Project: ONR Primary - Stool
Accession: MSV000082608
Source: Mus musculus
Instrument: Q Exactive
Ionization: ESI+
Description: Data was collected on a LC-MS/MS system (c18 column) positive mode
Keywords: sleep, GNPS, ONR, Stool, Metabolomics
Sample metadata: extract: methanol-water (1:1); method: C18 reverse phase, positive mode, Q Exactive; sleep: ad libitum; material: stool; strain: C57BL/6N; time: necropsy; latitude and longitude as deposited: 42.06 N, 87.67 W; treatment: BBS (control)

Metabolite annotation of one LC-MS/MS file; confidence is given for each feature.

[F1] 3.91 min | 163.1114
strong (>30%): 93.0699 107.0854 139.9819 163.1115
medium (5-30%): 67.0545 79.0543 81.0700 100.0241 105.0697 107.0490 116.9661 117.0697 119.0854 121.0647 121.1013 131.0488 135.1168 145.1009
Composition C11H15O+; not identified further. Estimated probability 1.00.

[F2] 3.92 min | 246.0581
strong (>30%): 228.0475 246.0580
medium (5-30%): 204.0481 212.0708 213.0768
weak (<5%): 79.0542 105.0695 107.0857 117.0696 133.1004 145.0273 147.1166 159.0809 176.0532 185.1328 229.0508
C13H12NO2S+; most likely C13H11NO2S as [M+H]+. No structure assigned. Estimated probability 0.93.

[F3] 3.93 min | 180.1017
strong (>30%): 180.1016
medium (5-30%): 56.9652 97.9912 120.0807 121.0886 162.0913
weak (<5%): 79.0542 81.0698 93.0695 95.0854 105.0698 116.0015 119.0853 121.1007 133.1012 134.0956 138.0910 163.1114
Composition C10H14NO2+; not identified further. Estimated probability 0.99.

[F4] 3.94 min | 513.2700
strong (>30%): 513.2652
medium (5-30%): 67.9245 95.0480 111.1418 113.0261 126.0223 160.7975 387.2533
Unknown.

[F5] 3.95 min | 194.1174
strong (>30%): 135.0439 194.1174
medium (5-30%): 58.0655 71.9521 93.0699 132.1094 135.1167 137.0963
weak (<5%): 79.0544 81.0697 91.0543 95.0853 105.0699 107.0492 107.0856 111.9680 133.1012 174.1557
Composition C11H16NO2+; not identified further. Estimated probability 1.00.
Chance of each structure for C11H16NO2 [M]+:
  30% (4-carboxyphenyl)methyl-trimethylazanium, C[N+](C)(C)Cc1ccc(C(=O)O)cc1
  70% none of these

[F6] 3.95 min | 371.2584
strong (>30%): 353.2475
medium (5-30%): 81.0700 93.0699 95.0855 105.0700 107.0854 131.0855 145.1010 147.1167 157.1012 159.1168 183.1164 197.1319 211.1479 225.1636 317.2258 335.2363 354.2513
Composition C24H35O3+; not identified further. Class: Steroids and steroid derivatives. Estimated probability 1.00.

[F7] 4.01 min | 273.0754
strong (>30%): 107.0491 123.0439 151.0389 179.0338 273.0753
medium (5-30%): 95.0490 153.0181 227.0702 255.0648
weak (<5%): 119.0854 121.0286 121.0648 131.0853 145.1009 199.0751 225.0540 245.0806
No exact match. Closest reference: Dihydrodaidzein, O=C1c2ccc(O)cc2OCC1c1ccc(O)cc1 ([M+H]+ 257.0808), shifted by +15.9949 (+O). 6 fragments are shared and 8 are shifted. Likely C15H12O5, observed as [M+H]+. Probably an extra oxygen (hydroxylated or oxidized form); the site is not known. The scaffold is a hypothesis.

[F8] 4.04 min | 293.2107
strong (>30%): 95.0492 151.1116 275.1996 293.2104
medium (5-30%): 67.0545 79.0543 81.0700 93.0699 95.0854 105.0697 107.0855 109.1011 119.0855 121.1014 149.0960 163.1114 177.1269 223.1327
Composition C18H29O3+; not identified further. Estimated probability 1.00.

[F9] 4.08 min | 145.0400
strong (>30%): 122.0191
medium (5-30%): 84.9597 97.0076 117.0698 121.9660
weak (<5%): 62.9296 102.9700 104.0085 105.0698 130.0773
No confident match or formula.

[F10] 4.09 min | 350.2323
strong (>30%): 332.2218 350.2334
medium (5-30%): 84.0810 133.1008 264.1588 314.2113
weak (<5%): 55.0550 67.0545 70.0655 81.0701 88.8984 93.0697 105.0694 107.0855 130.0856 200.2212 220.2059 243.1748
C20H32NO4+; most likely C20H31NO4 as [M+H]+. No structure assigned. Estimated probability 0.78.

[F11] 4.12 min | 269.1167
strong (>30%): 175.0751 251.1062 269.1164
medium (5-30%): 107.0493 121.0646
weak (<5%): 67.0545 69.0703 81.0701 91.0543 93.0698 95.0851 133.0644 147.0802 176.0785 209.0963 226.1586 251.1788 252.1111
Composition C17H17O3+; not identified further. Estimated probability 1.00.

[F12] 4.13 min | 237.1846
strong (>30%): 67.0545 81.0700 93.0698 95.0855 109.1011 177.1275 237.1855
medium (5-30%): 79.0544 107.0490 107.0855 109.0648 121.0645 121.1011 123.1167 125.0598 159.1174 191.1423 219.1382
Composition C15H25O2+; not identified further. Estimated probability 1.00.

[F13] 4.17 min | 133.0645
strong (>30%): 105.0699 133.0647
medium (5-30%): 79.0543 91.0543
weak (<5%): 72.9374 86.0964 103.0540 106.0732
Composition C9H9O+; not identified further. Estimated probability 1.00.

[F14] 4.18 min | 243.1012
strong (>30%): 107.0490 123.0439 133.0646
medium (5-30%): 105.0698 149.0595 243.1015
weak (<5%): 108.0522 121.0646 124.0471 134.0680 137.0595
C15H14O3, seen as [M+H]+. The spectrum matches Equol, Oc1ccc(C2COc3cc(O)ccc3C2)cc1 (MSI level 2). Compound class: Phenylpropanoids and polyketides > Isoflavonoids.

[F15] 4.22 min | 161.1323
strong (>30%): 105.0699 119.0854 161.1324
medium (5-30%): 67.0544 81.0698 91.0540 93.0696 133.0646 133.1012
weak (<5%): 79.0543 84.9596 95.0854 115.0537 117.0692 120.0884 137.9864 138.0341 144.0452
Composition C12H17+; not identified further. Estimated probability 1.00.
Chance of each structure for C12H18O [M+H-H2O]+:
  6% CC1(C)C2CC=C(C3(O)CC3)C1C2
  6% 2-ethenyl-6-ethylidenebicyclo[2.2.2]octan-2-ol, C=CC1(O)CC2CCC1C(=CC)C2
  88% none of these

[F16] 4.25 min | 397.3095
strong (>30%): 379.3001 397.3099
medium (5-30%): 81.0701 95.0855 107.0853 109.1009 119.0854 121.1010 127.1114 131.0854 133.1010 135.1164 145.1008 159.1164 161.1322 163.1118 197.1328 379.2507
Composition C27H41O2+; not identified further. Estimated probability 0.99.

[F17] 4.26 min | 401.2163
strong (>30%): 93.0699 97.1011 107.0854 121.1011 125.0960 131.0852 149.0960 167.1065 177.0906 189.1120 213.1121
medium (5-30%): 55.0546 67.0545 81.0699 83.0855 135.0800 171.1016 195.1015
C20H33O8+; most likely C20H32O8 as [M+H]+. No structure assigned. Estimated probability 0.92.

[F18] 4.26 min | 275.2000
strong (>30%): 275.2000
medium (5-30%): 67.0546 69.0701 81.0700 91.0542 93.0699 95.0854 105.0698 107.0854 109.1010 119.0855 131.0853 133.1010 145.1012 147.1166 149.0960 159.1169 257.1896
Composition C18H27O2+; not identified further. Class: Fatty Acyls. Estimated probability 1.00.

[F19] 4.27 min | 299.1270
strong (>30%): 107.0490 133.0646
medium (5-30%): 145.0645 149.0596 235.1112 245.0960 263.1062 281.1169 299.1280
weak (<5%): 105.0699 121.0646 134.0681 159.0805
[M+H]+ of Enterolactone (C18H18O4); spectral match. C1(Cc2cccc(O)c2)C(=O)OCC1Cc1cccc(O)c1. Class: Furanoid lignans.

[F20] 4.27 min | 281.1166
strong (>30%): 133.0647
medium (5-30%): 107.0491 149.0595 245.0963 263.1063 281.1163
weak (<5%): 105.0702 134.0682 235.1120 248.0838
Composition C18H17O3+; not identified further. Estimated probability 0.98.
Chance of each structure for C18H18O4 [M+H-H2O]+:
  30% Enterolactone, O=C1OCC(Cc2cccc(O)c2)C1Cc1cccc(O)c1
  70% none of these

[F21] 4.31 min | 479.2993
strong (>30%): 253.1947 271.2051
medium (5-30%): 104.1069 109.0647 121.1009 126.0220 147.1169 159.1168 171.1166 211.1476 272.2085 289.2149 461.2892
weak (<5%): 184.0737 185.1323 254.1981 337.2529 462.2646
C27H43O7+; most likely C27H42O7 as [M+H]+. No structure assigned. Class: Steroids and steroid derivatives. Estimated probability 0.94.

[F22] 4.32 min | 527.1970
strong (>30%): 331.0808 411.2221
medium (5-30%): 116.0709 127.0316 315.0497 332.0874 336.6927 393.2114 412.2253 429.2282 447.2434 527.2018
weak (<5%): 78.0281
Not annotated.

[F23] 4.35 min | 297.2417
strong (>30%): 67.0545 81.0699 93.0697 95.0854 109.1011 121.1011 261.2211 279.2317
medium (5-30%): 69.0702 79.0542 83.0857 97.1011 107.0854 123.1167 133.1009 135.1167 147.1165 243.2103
Composition C18H33O3+; not identified further. Estimated probability 1.00.

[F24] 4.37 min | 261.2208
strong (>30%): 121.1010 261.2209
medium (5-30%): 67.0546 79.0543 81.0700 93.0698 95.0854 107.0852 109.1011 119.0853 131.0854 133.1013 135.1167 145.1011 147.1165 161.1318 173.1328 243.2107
Composition C18H29O+; not identified further. Class: Fatty Acyls. Estimated probability 1.00.

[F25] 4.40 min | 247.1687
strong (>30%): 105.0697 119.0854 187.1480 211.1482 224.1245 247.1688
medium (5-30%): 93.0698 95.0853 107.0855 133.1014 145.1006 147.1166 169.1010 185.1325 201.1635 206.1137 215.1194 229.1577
Composition C16H23O2+; not identified further. Estimated probability 1.00.

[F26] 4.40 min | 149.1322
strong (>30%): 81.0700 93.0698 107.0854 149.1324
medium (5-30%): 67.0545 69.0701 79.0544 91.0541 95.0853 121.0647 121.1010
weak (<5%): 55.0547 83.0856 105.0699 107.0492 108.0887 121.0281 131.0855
Composition C11H17+; not identified further. Estimated probability 1.00.

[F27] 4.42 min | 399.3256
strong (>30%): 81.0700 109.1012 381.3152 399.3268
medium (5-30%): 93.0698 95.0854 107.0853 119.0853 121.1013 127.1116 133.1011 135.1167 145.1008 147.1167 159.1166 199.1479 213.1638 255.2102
Composition C27H43O2+; not identified further. Class: Steroids and steroid derivatives. Estimated probability 1.00.

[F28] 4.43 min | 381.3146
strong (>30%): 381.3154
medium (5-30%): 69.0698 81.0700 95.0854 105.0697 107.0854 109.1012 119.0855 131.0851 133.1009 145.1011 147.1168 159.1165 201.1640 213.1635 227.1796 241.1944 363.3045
Composition C27H41O+; not identified further. Class: Steroids and steroid derivatives. Estimated probability 1.00.

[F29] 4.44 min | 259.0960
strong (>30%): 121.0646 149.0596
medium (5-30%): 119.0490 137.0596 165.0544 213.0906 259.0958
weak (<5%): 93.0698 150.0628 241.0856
Best structure, with high confidence: O-Desmethylangolensin, CC(C(=O)c1ccc(O)cc1O)c1ccc(O)cc1 (C15H14O4, [M+H]+). Class: Stilbenes. Estimated probability 0.97.
Chance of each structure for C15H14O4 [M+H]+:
  97% O-Desmethylangolensin, CC(C(=O)c1ccc(O)cc1O)c1ccc(O)cc1
  3% none of these
